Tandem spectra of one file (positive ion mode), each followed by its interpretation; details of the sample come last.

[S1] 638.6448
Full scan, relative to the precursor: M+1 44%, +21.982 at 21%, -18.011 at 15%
266.284 [2%]
284.295 [8%] [C18H38NO+]
298.310 [4%] [C19H40NO+]
302.305 [4%] [C18H40NO2+]
316.321 [2%]
354.373 [3%]
602.622 [4%]
620.633 [100%] [C41H82NO2+ (loss of H2O)]
621.636 [4%]
638.644 [14%] [C41H84NO3+ (precursor)]
Result: Composition C41H84NO3+; not identified further. Likely class: Sphingolipids. Estimated probability 1.00. RT = 554 s Energy setting: 23.

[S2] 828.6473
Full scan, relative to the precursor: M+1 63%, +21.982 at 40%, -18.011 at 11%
184.073 [50%] [C5H15NO4P+]
185.077 [4%]
639.517 [2%]
643.565 [3%]
648.655 [2%]
687.628 [100%] [C45H83O4+]
688.631 [6%]
Result: Composition C47H91NO8P+; not identified further. Estimated probability 1.00. RT = 533 s Energy setting: 23.

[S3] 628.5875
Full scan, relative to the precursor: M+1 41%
96.995 [14%]
278.285 [22%] [C19H36N+]
279.286 [20%]
327.290 [100%] [C20H39O3+]
341.305 [77%] [C21H41O3+]
355.321 [16%] [C22H43O3+]
593.549 [96%] [C38H73O4+ (loss of H2O + NH3)]
Result: Composition C38H78NO5+; not identified further. Likely class: Glycerolipids. Estimated probability 1.00. RT = 548 s Energy setting: 23.

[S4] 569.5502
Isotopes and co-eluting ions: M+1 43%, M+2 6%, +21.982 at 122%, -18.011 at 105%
71.086 [26%] [C5H11+]
74.978 [11%]
75.044 [15%] [C3H7O2+]
85.101 [15%] [C6H13+]
86.042 [12%]
135.049 [11%]
310.025 [13%]
313.273 [100%] [C19H37O3+]
327.289 [20%] [C20H39O3+]
473.667 [12%]
473.946 [11%]
481.088 [12%]
551.539 [49%] [C36H71O3+ (loss of H2O)]
Result: Composition C36H73O4+; not identified further. Estimated probability 1.00. RT = 547 s Energy setting: 23.

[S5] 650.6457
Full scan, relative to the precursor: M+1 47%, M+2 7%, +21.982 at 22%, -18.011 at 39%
266.284 [3%]
284.295 [10%] [C18H38NO+]
302.305 [6%] [C18H40NO2+]
366.373 [2%]
614.623 [4%]
632.633 [100%] [C42H82NO2+ (loss of H2O)]
633.637 [4%]
650.642 [17%] [C42H84NO3+ (precursor)]
Result: Composition C42H84NO3+; not identified further. Estimated probability 1.00. RT = 544 s Energy setting: 23.

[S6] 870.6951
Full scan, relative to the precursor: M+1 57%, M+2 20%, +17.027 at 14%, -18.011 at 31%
184.073 [100%] [C5H15NO4P+]
870.696 [27%] [C50H97NO8P+ (precursor)]
Result: C50H97NO8P+; most likely C50H96NO8P as [M+H]+. No structure assigned. Estimated probability 0.99. RT = 544 s Energy setting: 23.

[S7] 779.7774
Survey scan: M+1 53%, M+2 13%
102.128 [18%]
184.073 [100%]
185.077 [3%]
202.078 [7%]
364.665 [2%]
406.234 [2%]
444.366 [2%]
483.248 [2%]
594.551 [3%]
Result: Unassigned. RT = 571 s Energy setting: 23.

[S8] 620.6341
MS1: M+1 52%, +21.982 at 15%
95.086 [1%] [C7H11+]
266.284 [5%] [C18H36N+]
284.295 [2%] [C18H38NO+]
340.358 [1%] [C22H46NO+]
354.373 [3%] [C23H48NO+]
602.623 [7%] [C41H80NO+ (loss of H2O)]
620.633 [100%] [C41H82NO2+ (precursor)]
Result: Composition C41H82NO2+; not identified further. Likely class: Sphingolipids. Estimated probability 1.00. RT = 556 s Energy setting: 23.

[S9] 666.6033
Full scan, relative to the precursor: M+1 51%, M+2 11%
80.886 [32%]
83.082 [34%]
186.038 [33%]
341.305 [100%] [C21H41O3+]
365.306 [74%] [C23H41O3+]
377.755 [35%]
406.785 [37%]
412.827 [36%]
415.479 [40%]
522.388 [40%]
629.328 [37%]
631.569 [77%]
Result: DG 18:0_20:2, C41H76O5, [M+NH4]+; diacylglycerol by its class-specific fragments. RT = 551 s Energy setting: 23.

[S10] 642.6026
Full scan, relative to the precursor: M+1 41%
76.901 [6%]
102.128 [23%]
119.902 [5%]
202.067 [6%]
264.268 [6%] [C18H34N+]
265.272 [8%]
327.292 [6%]
335.034 [7%]
341.305 [100%] [C21H41O3+]
355.320 [7%] [C22H43O3+]
369.300 [7%]
385.945 [7%]
397.332 [31%]
425.363 [28%]
453.393 [62%]
481.424 [53%]
509.460 [6%]
607.565 [64%] [C39H75O4+ (loss of H2O + NH3)]
616.166 [6%]
Result: Composition C39H80NO5+; not identified further. Likely class: Glycerolipids. Estimated probability 0.96. RT = 562 s Energy setting: 23.

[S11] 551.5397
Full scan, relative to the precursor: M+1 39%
59.049 [1%]
69.070 [1%]
71.085 [37%] [C5H11+]
81.070 [1%]
83.085 [1%]
85.101 [28%] [C6H13+]
95.085 [1%]
97.101 [1%]
99.117 [5%] [C7H15+]
113.132 [3%] [C8H17+]
127.148 [1%]
141.164 [1%]
155.179 [1%]
169.195 [1%]
239.237 [2%] [C16H31O+]
239.273 [1%]
295.300 [1%]
297.278 [1%]
495.264 [1%]
551.540 [100%] [C36H71O3+ (precursor)]
Result: Composition C36H71O3+; not identified further. Another ion of the same compound would help confirm this. Estimated probability 0.97. RT = 548 s Energy setting: 23.

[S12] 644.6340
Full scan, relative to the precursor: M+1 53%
250.253 [3%]
252.268 [5%] [C17H34N+]
264.268 [73%] [C18H34N+]
266.284 [6%] [C18H36N+]
278.284 [100%] [C19H36N+]
282.279 [10%] [C18H36NO+]
296.295 [16%] [C19H38NO+]
614.623 [9%] [C42H80NO+ (loss of CH2O)]
626.623 [23%] [C43H80NO+ (loss of H2O)]
644.633 [76%] [C43H82NO2+ (precursor)]
Result: Composition C43H82NO2+; not identified further. Estimated probability 0.99. RT = 549 s Energy setting: 23.

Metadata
Sample origin: Homo sapiens
Instrument: Thermo Orbitrap Exploris 240
Sample: treatment: HCMV infection (TB40/E-GFP); strain: HFF-hTERT fibroblasts; material: cultured fibroblast cells; time: 24 hours post infection
Project: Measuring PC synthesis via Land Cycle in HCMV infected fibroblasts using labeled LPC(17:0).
